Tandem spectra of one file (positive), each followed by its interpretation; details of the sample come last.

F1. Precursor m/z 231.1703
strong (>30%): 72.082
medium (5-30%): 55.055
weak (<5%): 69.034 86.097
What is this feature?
Likely formula C11H22N2O3 ([M+H]+, ion C11H23N2O3+). Estimated probability 0.98. Collision energy 27.5.
Possible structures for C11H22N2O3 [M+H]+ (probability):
  8% Valylleucine, CC(C)CC(NC(=O)C(N)C(C)C)C(=O)O
  5% ValylIsoleucine, CCC(C)C(NC(=O)C(N)C(C)C)C(=O)O
  87% not listed
Peak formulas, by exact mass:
  m/z 55.055 C4H7+ loss of C7H16N2O3
  m/z 69.034 C4H5O+ loss of C7H18N2O2
  m/z 72.082 C4H10N+ loss of C7H13NO3
  m/z 86.097 C5H12N+ loss of C6H11NO3

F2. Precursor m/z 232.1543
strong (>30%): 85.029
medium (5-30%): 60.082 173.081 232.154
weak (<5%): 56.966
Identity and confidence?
Lipid CAR 4:0 (C11H22NO4, [M]+), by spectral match. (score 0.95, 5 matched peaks). Collision energy 27.5.
Peak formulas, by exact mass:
  m/z 60.082 C3H10N+ loss of C8H12O4
  m/z 85.029 C4H5O2+ loss of C7H17NO2
  m/z 173.081 C8H13O4+ loss of C3H9N
  m/z 232.154 C11H22NO4+ (precursor)

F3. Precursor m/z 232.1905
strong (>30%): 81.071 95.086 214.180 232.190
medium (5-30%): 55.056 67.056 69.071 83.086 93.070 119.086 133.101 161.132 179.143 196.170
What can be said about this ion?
Ion formula C12H26NO3+; adduct and structure open. Estimated probability 0.97. Collision energy 27.5.
Peak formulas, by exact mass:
  m/z 81.071 C6H9+ loss of C6H17NO3
  m/z 83.086 C6H11+ loss of C6H15NO3
  m/z 93.070 C7H9+ loss of C5H17NO3
  m/z 95.086 C7H11+ loss of C5H15NO3
  m/z 119.086 C9H11+ loss of C3H15NO3
  m/z 133.101 C10H13+ loss of C2H13NO3
  m/z 161.132 C12H17+ loss of H9NO3
  m/z 179.143 C12H19O+ loss of 2 H2O + NH3
  m/z 196.170 C12H22NO+ loss of 2 H2O
  m/z 214.180 C12H24NO2+ loss of H2O
  m/z 232.190 C12H26NO3+ (precursor)

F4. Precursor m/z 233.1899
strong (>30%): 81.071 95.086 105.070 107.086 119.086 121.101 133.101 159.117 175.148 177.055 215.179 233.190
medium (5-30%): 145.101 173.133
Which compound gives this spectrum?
Ion formula C16H25O+; adduct and structure open. Estimated probability 1.00. Collision energy 27.5.
Peak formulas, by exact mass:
  m/z 81.071 C6H9+ loss of C10H16O
  m/z 95.086 C7H11+ loss of C9H14O
  m/z 105.070 C8H9+ loss of C8H16O
  m/z 107.086 C8H11+ loss of C8H14O
  m/z 119.086 C9H11+ loss of C7H14O
  m/z 121.101 C9H13+ loss of C7H12O
  m/z 133.101 C10H13+ loss of C6H12O
  m/z 145.101 C11H13+ loss of C5H12O
  m/z 159.117 C12H15+ loss of C4H10O
  m/z 173.133 C13H17+ loss of C3H8O
  m/z 175.148 C13H19+ loss of C3H6O
  m/z 215.179 C16H23+ loss of H2O
  m/z 233.190 C16H25O+ (precursor)

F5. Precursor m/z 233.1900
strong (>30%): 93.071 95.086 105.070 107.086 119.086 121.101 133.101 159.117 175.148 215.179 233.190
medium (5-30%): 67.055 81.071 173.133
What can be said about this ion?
Ion formula C16H25O+; adduct and structure open. Estimated probability 1.00. Collision energy 27.5.
Peak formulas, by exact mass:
  m/z 67.055 C5H7+ loss of C11H18O
  m/z 81.071 C6H9+ loss of C10H16O
  m/z 93.071 C7H9+ loss of C9H16O
  m/z 95.086 C7H11+ loss of C9H14O
  m/z 105.070 C8H9+ loss of C8H16O
  m/z 107.086 C8H11+ loss of C8H14O
  m/z 119.086 C9H11+ loss of C7H14O
  m/z 121.101 C9H13+ loss of C7H12O
  m/z 133.101 C10H13+ loss of C6H12O
  m/z 159.117 C12H15+ loss of C4H10O
  m/z 173.133 C13H17+ loss of C3H8O
  m/z 175.148 C13H19+ loss of C3H6O
  m/z 215.179 C16H23+ loss of H2O
  m/z 233.190 C16H25O+ (precursor)

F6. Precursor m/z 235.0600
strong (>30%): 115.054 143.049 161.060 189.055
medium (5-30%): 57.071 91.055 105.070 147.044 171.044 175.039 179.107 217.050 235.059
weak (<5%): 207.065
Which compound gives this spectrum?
Ion formula C12H11O5+; adduct and structure open. Estimated probability 1.00. Collision energy 27.5.
Peak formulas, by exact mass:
  m/z 91.055 C7H7+ loss of C5H4O5
  m/z 105.070 C8H9+ loss of C4H2O5
  m/z 115.054 C9H7+ loss of C3H4O5
  m/z 143.049 C10H7O+ loss of C2H4O4
  m/z 147.044 C9H7O2+ loss of C3H4O3
  m/z 161.060 C10H9O2+ loss of C2H2O3
  m/z 171.044 C11H7O2+ loss of CH2O2 + H2O
  m/z 175.039 C10H7O3+ loss of C2H4O2
  m/z 189.055 C11H9O3+ loss of CH2O2
  m/z 207.065 C11H11O4+ loss of CO
  m/z 217.050 C12H9O4+ loss of H2O
  m/z 235.059 C12H11O5+ (precursor)

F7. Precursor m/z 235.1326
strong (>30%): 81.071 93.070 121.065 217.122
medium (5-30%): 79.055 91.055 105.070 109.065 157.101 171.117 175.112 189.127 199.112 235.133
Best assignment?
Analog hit: Rupestonic acid | C=C(C(=O)O)C1CCC(C)C2CC(=O)C(C)=C2C1 | [M+H]+ | delta -14.0157 | -CH2. Likely C14H18O3, observed as [M+H]+. Suggests one CH2 fewer (demethylated form or lower homolog). Treat the relationship as a lead only. Collision energy 27.5.
Peak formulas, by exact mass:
  m/z 79.055 C6H7+ loss of C8H12O3
  m/z 81.071 C6H9+ loss of C8H10O3
  m/z 91.055 C7H7+ loss of C7H12O3
  m/z 93.070 C7H9+ loss of C7H10O3
  m/z 105.070 C8H9+ loss of C6H10O3
  m/z 109.065 C7H9O+ loss of C7H10O2
  m/z 121.065 C8H9O+ loss of C6H10O2
  m/z 157.101 C12H13+ loss of C2H6O3
  m/z 171.117 C13H15+ loss of CH2O2 + H2O
  m/z 175.112 C12H15O+ loss of C2H4O2
  m/z 189.127 C13H17O+ loss of CH2O2
  m/z 199.112 C14H15O+ loss of 2 H2O
  m/z 217.122 C14H17O2+ loss of H2O
  m/z 235.133 C14H19O3+ (precursor)

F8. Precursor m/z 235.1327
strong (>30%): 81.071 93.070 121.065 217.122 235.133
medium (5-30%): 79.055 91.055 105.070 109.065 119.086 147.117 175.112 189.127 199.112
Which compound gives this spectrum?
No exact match. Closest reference: Rupestonic acid, C=C(C(=O)O)C1CCC(C)C2CC(=O)C(C)=C2C1 ([M+H]+ 249.1485), shifted by -14.0157 (-CH2). Ion C14H19O3+, neutral C14H18O3. Most simply one CH2 fewer (demethylated form or lower homolog), position undetermined. The link is tentative. Collision energy 27.5.
Peak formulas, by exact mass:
  m/z 79.055 C6H7+ loss of C8H12O3
  m/z 81.071 C6H9+ loss of C8H10O3
  m/z 91.055 C7H7+ loss of C7H12O3
  m/z 93.070 C7H9+ loss of C7H10O3
  m/z 105.070 C8H9+ loss of C6H10O3
  m/z 109.065 C7H9O+ loss of C7H10O2
  m/z 119.086 C9H11+ loss of C5H8O3
  m/z 121.065 C8H9O+ loss of C6H10O2
  m/z 147.117 C11H15+ loss of C3H4O3
  m/z 175.112 C12H15O+ loss of C2H4O2
  m/z 189.127 C13H17O+ loss of CH2O2
  m/z 199.112 C14H15O+ loss of 2 H2O
  m/z 217.122 C14H17O2+ loss of H2O
  m/z 235.133 C14H19O3+ (precursor)

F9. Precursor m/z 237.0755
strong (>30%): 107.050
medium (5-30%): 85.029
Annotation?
Likely formula C12H12O5 ([M+H]+, ion C12H13O5+). Estimated probability 0.71. Collision energy 27.5.
Peak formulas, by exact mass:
  m/z 85.029 C4H5O2+ loss of C8H8O3
  m/z 107.050 C7H7O+ loss of C5H6O4

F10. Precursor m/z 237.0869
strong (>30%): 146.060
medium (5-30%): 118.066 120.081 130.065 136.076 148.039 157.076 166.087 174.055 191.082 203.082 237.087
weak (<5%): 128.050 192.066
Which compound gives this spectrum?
Likely formula C11H12N2O4 ([M+H]+, ion C11H13N2O4+). Estimated probability 0.94. Collision energy 27.5.
Possible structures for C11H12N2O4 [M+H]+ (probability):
  22% O=C(O)C1CC2(OO)c3ccccc3NC2N1
  11% NC(CC12OOC1Nc1ccccc12)C(=O)O
  8% Formylkynurenine, NC(CC(=O)c1ccccc1NC=O)C(=O)O
  7% O=C(O)C1CC2c3ccccc3N(O)C2(O)N1
  6% 2-amino-3-[(3S)-3-hydroperoxyindol-3-yl]propanoic acid, NC(CC1(OO)C=Nc2ccccc21)C(=O)O
  46% not listed
Peak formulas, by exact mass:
  m/z 118.066 C8H8N+ loss of C3H5NO4
  m/z 120.081 C8H10N+ loss of C3H3NO4
  m/z 128.050 C9H6N+ loss of C2H7NO4
  m/z 130.065 C9H8N+ loss of C2H5NO4
  m/z 136.076 C8H10NO+ loss of C3H3NO3
  m/z 146.060 C9H8NO+ loss of C2H5NO3
  m/z 148.039 C8H6NO2+ loss of C3H7NO2
  m/z 157.076 C10H9N2+ loss of CH4O4
  m/z 166.087 C9H12NO2+ loss of C2HNO2
  m/z 174.055 C10H8NO2+ loss of CH5NO2
  m/z 191.082 C10H11N2O2+ loss of CH2O2
  m/z 192.066 C10H10NO3+ loss of CH3NO
  m/z 237.087 C11H13N2O4+ (precursor)

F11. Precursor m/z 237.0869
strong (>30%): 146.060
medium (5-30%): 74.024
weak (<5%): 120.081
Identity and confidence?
Ion formula C11H13N2O4+; adduct and structure open. Estimated probability 0.99. Collision energy 27.5.
Possible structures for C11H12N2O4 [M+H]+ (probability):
  34% 3-(3-hydroxy-2-oxo-2,3-dihydro-1H-indol-3-yl)-alanine, NC(CC1(O)C(=O)Nc2ccccc21)C(=O)O
  6% O=C(O)C(Cc1c[nH]c2ccc(O)cc12)NO
  4% Formylkynurenine, NC(CC(=O)c1ccccc1NC=O)C(=O)O
  56% not listed
Peak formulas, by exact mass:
  m/z 74.024 C2H4NO2+ loss of C9H9NO2
  m/z 120.081 C8H10N+ loss of C3H3NO4
  m/z 146.060 C9H8NO+ loss of C2H5NO3

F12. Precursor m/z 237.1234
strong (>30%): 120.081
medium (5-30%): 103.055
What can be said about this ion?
Likely formula C12H16N2O3 ([M+H]+, ion C12H17N2O3+). Estimated probability 0.96. Collision energy 27.5.
Possible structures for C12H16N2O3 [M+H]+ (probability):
  14% 2-(ethylcarbamoylamino)-3-phenylpropanoic acid, CCNC(=O)NC(Cc1ccccc1)C(=O)O
  11% Ala-phe, CC(N)C(=O)NC(Cc1ccccc1)C(=O)O
  5% beta-Ala-Phe, NCCC(=O)NC(Cc1ccccc1)C(=O)O
  70% not listed
Peak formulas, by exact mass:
  m/z 103.055 C8H7+ loss of C4H10N2O3
  m/z 120.081 C8H10N+ loss of C4H7NO3

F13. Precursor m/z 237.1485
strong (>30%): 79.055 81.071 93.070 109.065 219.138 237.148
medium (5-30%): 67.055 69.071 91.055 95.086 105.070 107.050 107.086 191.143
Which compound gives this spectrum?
Ion formula C14H21O3+; adduct and structure open. Estimated probability 1.00. Collision energy 27.5.
Peak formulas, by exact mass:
  m/z 67.055 C5H7+ loss of C9H14O3
  m/z 69.071 C5H9+ loss of C9H12O3
  m/z 79.055 C6H7+ loss of C8H14O3
  m/z 81.071 C6H9+ loss of C8H12O3
  m/z 91.055 C7H7+ loss of C7H14O3
  m/z 93.070 C7H9+ loss of C7H12O3
  m/z 95.086 C7H11+ loss of C7H10O3
  m/z 105.070 C8H9+ loss of C6H12O3
  m/z 107.050 C7H7O+ loss of C7H14O2
  m/z 107.086 C8H11+ loss of C6H10O3
  m/z 109.065 C7H9O+ loss of C7H12O2
  m/z 191.143 C13H19O+ loss of CH2O2
  m/z 219.138 C14H19O2+ loss of H2O
  m/z 237.148 C14H21O3+ (precursor)

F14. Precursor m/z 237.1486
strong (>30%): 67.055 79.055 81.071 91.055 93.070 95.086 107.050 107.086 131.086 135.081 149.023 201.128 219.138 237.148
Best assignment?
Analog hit: FA 18:2;O3 | [M+H-2H2O]+ | delta -56.0626 | -C4H8. That gives C14H21O3+. The link is tentative. Collision energy 27.5.
Peak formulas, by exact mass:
  m/z 67.055 C5H7+ loss of C9H14O3
  m/z 79.055 C6H7+ loss of C8H14O3
  m/z 81.071 C6H9+ loss of C8H12O3
  m/z 91.055 C7H7+ loss of C7H14O3
  m/z 93.070 C7H9+ loss of C7H12O3
  m/z 95.086 C7H11+ loss of C7H10O3
  m/z 107.050 C7H7O+ loss of C7H14O2
  m/z 107.086 C8H11+ loss of C6H10O3
  m/z 131.086 C10H11+ loss of C4H10O3
  m/z 135.081 C9H11O+ loss of C5H10O2
  m/z 201.128 C14H17O+ loss of 2 H2O
  m/z 219.138 C14H19O2+ loss of H2O
  m/z 237.148 C14H21O3+ (precursor)

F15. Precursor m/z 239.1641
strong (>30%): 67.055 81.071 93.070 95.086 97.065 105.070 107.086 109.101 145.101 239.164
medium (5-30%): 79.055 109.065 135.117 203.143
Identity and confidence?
Ion formula C14H23O3+; adduct and structure open. Estimated probability 0.99. Collision energy 27.5.
Peak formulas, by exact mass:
  m/z 67.055 C5H7+ loss of C9H16O3
  m/z 79.055 C6H7+ loss of C8H16O3
  m/z 81.071 C6H9+ loss of C8H14O3
  m/z 93.070 C7H9+ loss of C7H14O3
  m/z 95.086 C7H11+ loss of C7H12O3
  m/z 97.065 C6H9O+ loss of C8H14O2
  m/z 105.070 C8H9+ loss of C6H14O3
  m/z 107.086 C8H11+ loss of C6H12O3
  m/z 109.065 C7H9O+ loss of C7H14O2
  m/z 109.101 C8H13+ loss of C6H10O3
  m/z 135.117 C10H15+ loss of C4H8O3
  m/z 145.101 C11H13+ loss of C3H10O3
  m/z 203.143 C14H19O+ loss of 2 H2O
  m/z 239.164 C14H23O3+ (precursor)

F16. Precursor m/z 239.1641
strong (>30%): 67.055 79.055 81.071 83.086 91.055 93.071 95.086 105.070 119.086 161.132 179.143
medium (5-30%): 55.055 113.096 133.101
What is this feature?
Ion formula C14H23O3+; adduct and structure open. Estimated probability 1.00. Collision energy 27.5.
Peak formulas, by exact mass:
  m/z 55.055 C4H7+ loss of C10H16O3
  m/z 67.055 C5H7+ loss of C9H16O3
  m/z 79.055 C6H7+ loss of C8H16O3
  m/z 81.071 C6H9+ loss of C8H14O3
  m/z 83.086 C6H11+ loss of C8H12O3
  m/z 91.055 C7H7+ loss of C7H16O3
  m/z 93.071 C7H9+ loss of C7H14O3
  m/z 95.086 C7H11+ loss of C7H12O3
  m/z 105.070 C8H9+ loss of C6H14O3
  m/z 113.096 C7H13O+ loss of C7H10O2
  m/z 119.086 C9H11+ loss of C5H12O3
  m/z 133.101 C10H13+ loss of C4H10O3
  m/z 161.132 C12H17+ loss of C2H6O3
  m/z 179.143 C12H19O+ loss of C2H4O2

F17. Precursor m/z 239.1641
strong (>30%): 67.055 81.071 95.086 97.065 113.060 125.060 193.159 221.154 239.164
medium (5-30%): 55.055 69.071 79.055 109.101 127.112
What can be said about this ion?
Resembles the [M+H-H2O]+ spectrum of 2-(6-hydroxy-6-methyloctyl)-2H-furan-5-one (CCC(C)(O)CCCCCC1C=CC(=O)O1, m/z 209.1536); the precursor differs by +CH2O. Ion formula C14H23O3+. The formula is firmer than the structure. Collision energy 27.5.
Peak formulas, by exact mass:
  m/z 55.055 C4H7+ loss of C10H16O3
  m/z 67.055 C5H7+ loss of C9H16O3
  m/z 69.071 C5H9+ loss of C9H14O3
  m/z 79.055 C6H7+ loss of C8H16O3
  m/z 81.071 C6H9+ loss of C8H14O3
  m/z 95.086 C7H11+ loss of C7H12O3
  m/z 97.065 C6H9O+ loss of C8H14O2
  m/z 109.101 C8H13+ loss of C6H10O3
  m/z 113.060 C6H9O2+ loss of C8H14O
  m/z 125.060 C7H9O2+ loss of C7H14O
  m/z 127.112 C8H15O+ loss of C6H8O2
  m/z 193.159 C13H21O+ loss of CH2O2
  m/z 221.154 C14H21O2+ loss of H2O
  m/z 239.164 C14H23O3+ (precursor)

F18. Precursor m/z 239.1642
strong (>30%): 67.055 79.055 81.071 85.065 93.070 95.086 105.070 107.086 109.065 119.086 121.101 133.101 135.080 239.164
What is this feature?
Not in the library, but it fragments like Walleminone (C=C1CC(O)C(O)C(C)C(=O)CC2C1CC2(C)C) offset by -14.0157 = -CH2. Ion C14H23O3+, neutral C14H22O3. The formula is firmer than the structure. Collision energy 27.5.
Peak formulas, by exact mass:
  m/z 67.055 C5H7+ loss of C9H16O3
  m/z 79.055 C6H7+ loss of C8H16O3
  m/z 81.071 C6H9+ loss of C8H14O3
  m/z 85.065 C5H9O+ loss of C9H14O2
  m/z 93.070 C7H9+ loss of C7H14O3
  m/z 95.086 C7H11+ loss of C7H12O3
  m/z 105.070 C8H9+ loss of C6H14O3
  m/z 107.086 C8H11+ loss of C6H12O3
  m/z 109.065 C7H9O+ loss of C7H14O2
  m/z 119.086 C9H11+ loss of C5H12O3
  m/z 121.101 C9H13+ loss of C5H10O3
  m/z 133.101 C10H13+ loss of C4H10O3
  m/z 135.080 C9H11O+ loss of C5H12O2
  m/z 239.164 C14H23O3+ (precursor)

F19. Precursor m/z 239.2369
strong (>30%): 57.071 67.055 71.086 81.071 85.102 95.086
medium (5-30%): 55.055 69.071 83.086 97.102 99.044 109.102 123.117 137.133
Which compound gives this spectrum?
Ion formula C16H31O+; adduct and structure open. Estimated probability 1.00. Collision energy 27.5.
Peak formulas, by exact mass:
  m/z 55.055 C4H7+ loss of C12H24O
  m/z 57.071 C4H9+ loss of C12H22O
  m/z 67.055 C5H7+ loss of C11H24O
  m/z 69.071 C5H9+ loss of C11H22O
  m/z 71.086 C5H11+ loss of C11H20O
  m/z 81.071 C6H9+ loss of C10H22O
  m/z 83.086 C6H11+ loss of C10H20O
  m/z 85.102 C6H13+ loss of C10H18O
  m/z 95.086 C7H11+ loss of C9H20O
  m/z 97.102 C7H13+ loss of C9H18O
  m/z 109.102 C8H13+ loss of C8H18O
  m/z 123.117 C9H15+ loss of C7H16O
  m/z 137.133 C10H17+ loss of C6H14O

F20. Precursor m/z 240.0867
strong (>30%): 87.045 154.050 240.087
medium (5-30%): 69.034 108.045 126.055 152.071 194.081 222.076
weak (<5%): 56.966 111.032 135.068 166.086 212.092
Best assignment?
Likely formula C11H13NO5 ([M+H]+, ion C11H14NO5+). Estimated probability 0.82. Collision energy 27.5.
Peak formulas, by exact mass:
  m/z 69.034 C4H5O+ loss of C7H9NO4
  m/z 87.045 C4H7O2+ loss of C7H7NO3
  m/z 108.045 C6H6NO+ loss of C5H8O4
  m/z 126.055 C6H8NO2+ loss of C5H6O3
  m/z 152.071 C8H10NO2+ loss of C3H4O3
  m/z 154.050 C7H8NO3+ loss of C4H6O2
  m/z 166.086 C9H12NO2+ loss of C2H2O3
  m/z 194.081 C10H12NO3+ loss of CH2O2
  m/z 212.092 C10H14NO4+ loss of CO
  m/z 222.076 C11H12NO4+ loss of H2O
  m/z 240.087 C11H14NO5+ (precursor)

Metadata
Organism listed for the study: Taraxacum mongolicum
Mass spectrometer: Q Exactive
Project: Reference metabolome of Taraxacum mongolicum, several tissues, redundant spectra removed
